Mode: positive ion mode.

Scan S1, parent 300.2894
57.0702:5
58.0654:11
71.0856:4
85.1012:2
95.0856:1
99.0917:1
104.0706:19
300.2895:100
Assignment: The ion is C18H38NO2+. tR 363 s.
Peak assignments: 57.0702 C4H9+; 58.0654 C3H8N+; 71.0856 C5H11+; 85.1012 C6H13+; 95.0856 C7H11+; 104.0706 C4H10NO2+; 300.2895 C18H38NO2+ (precursor)
Candidates, with the chance of each: laurcetium, CCCCCCCCCCCC[N+](C)(C)CC(=O)OCC as [M]+ 6%; carboxymethyl-dimethyl-tetradecylazanium, CCCCCCCCCCCCCC[N+](C)(C)CC(=O)O as [M+H]+ 4%; none of these 90%

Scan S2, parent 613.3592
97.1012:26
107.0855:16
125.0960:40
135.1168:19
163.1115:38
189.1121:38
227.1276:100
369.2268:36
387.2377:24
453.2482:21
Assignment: C32H53O11+; most likely C32H52O11 as [M+H]+. No structure assigned. tR 365 s.
Peak assignments: 97.1012 C7H13+; 107.0855 C8H11+; 125.0960 C8H13O+; 135.1168 C10H15+; 163.1115 C11H15O+; 189.1121 C9H17O4+; 227.1276 C12H19O4+; 369.2268 C20H33O6+; 387.2377 C20H35O7+; 453.2482 C24H37O8+

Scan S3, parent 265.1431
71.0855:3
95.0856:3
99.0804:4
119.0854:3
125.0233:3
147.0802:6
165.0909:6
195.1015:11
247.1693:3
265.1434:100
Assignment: The ion is C15H21O4+. tR 371 s.
Peak assignments: 71.0855 C5H11+; 95.0856 C7H11+; 99.0804 C6H11O+; 119.0854 C9H11+; 125.0233 C6H5O3+; 147.0802 C10H11O+; 165.0909 C10H13O2+; 195.1015 C11H15O3+ loss of C4H6O; 265.1434 C15H21O4+ (precursor)

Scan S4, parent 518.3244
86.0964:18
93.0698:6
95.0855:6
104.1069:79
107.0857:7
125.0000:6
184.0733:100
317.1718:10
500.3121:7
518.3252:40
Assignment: LPC 18:3, C26H48NO7P, [M+H]+; lysophosphatidylcholine by its class-specific fragments. tR 357 s.
Peak assignments: 86.0964 C5H12N+; 93.0698 C7H9+; 95.0855 C7H11+; 104.1069 C5H14NO+; 107.0857 C8H11+; 125.0000 C2H6O4P+; 184.0733 C5H15NO4P+; 317.1718 C12H30O7P+; 500.3121 C26H47NO6P+ loss of H2O; 518.3252 C26H49NO7P+ (precursor)

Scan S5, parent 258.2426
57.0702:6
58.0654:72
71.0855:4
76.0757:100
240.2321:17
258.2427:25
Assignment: C15H32NO2+; most likely C15H31NO2 as [M+H]+. No structure assigned. Class: Fatty Acyls. tR 366 s.
Peak assignments: 57.0702 C4H9+; 58.0654 C3H8N+; 71.0855 C5H11+; 76.0757 C3H10NO+; 240.2321 C15H30NO+ loss of H2O; 258.2427 C15H32NO2+ (precursor)
Candidates for C15H31NO2 [M+H]+, with the chance of each: Lauric isopropanolamide, CCCCCCCCCCCC(=O)NCC(C)O 30%; N-(3-hydroxypropyl)dodecanamide, CCCCCCCCCCCC(=O)NCCCO 3%; none of these 67%

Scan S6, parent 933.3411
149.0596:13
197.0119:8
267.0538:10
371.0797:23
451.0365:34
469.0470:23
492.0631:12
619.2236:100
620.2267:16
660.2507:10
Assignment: Not annotated. tR 360 s.

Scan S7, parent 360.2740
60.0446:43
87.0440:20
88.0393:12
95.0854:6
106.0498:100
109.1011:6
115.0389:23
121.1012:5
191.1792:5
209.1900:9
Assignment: C19H38NO5+; most likely C19H37NO5 as [M+H]+. No structure assigned. Class: Carboxylic acids and derivatives. tR 367 s.
Peak assignments: 60.0446 C2H6NO+; 87.0440 C4H7O2+; 88.0393 C3H6NO2+; 95.0854 C7H11+; 106.0498 C3H8NO3+; 109.1011 C8H13+; 115.0389 C5H7O3+; 121.1012 C9H13+; 191.1792 C14H23+; 209.1900 C14H25O+

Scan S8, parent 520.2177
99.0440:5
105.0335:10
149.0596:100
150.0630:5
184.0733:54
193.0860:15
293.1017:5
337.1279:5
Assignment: Formula only (level 4): C26H30O10, [M+NH4]+. tR 369 s.
Peak assignments: 99.0440 C5H7O2+; 105.0335 C7H5O+; 149.0596 C9H9O2+; 184.0733 C9H12O4+•; 193.0860 C11H13O3+; 293.1017 C15H17O6+; 337.1279 C17H21O7+

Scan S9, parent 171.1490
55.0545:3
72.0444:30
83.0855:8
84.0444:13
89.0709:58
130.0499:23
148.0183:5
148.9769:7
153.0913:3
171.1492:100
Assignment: C9H19N2O+; most likely C9H18N2O as [M+H]+. No structure assigned. tR 368 s.
Peak assignments: 55.0545 C4H7+; 72.0444 C3H6NO+ loss of C6H13N; 83.0855 C6H11+ loss of C3H8N2O; 84.0444 C4H6NO+ loss of C5H13N; 89.0709 C3H9N2O+ loss of C6H10; 171.1492 C9H19N2O+ (precursor)
Candidates for C9H18N2O [M+H]+, with the chance of each: 3-Cyclohexyl-1,1-dimethylurea, CN(C)C(=O)NC1CCCCC1 14%; none of these 86%

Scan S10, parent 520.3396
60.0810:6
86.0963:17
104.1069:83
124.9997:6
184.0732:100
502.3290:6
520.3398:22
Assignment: Lipid: LPC 18:2 (C26H50NO7P, [M+H]+). tR 374 s.
Peak assignments: 60.0810 C3H10N+; 86.0963 C5H12N+; 104.1069 C5H14NO+; 124.9997 C2H6O4P+; 184.0732 C5H15NO4P+; 502.3290 C26H49NO6P+ loss of H2O; 520.3398 C26H51NO7P+ (precursor)

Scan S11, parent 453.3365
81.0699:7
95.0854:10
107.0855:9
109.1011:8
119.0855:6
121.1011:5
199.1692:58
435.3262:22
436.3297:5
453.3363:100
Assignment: The ion is C30H45O3+. tR 373 s.
Peak assignments: 81.0699 C6H9+; 95.0854 C7H11+; 107.0855 C8H11+; 109.1011 C8H13+; 119.0855 C9H11+; 121.1011 C9H13+; 199.1692 C12H23O2+; 435.3262 C30H43O2+ loss of H2O; 453.3363 C30H45O3+ (precursor)

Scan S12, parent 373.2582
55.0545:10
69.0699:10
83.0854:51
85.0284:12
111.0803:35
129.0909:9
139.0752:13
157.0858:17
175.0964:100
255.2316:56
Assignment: C20H37O6+; most likely C20H36O6 as [M+H]+. No structure assigned. Class: Fatty Acyls. tR 371 s.
Peak assignments: 55.0545 C4H7+; 69.0699 C5H9+; 83.0854 C6H11+; 85.0284 C4H5O2+; 111.0803 C7H11O+; 129.0909 C7H13O2+; 139.0752 C8H11O2+; 157.0858 C8H13O3+; 175.0964 C8H15O4+; 255.2316 C16H31O2+
Candidates for C20H36O6 [M+H]+, with the chance of each: O=C(O)CCCCCCCCCCCOC(=O)CCCCCCC(=O)O (in silico) 9%; CCCCCCCCCCC(OC(=O)CCCCCCC(=O)O)C(=O)O (in silico) 3%; none of these 88%

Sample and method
Source given for the study: built environment
Acquired on: Q Exactive
Method: C18 positive ESI Q Exactive Plus
Surface location: 2nd floor west wing stairwell door handle
Setting: research building
Material: metal surface swab
Extract: 50% ethanol
Data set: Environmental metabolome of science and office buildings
Tags: built environment
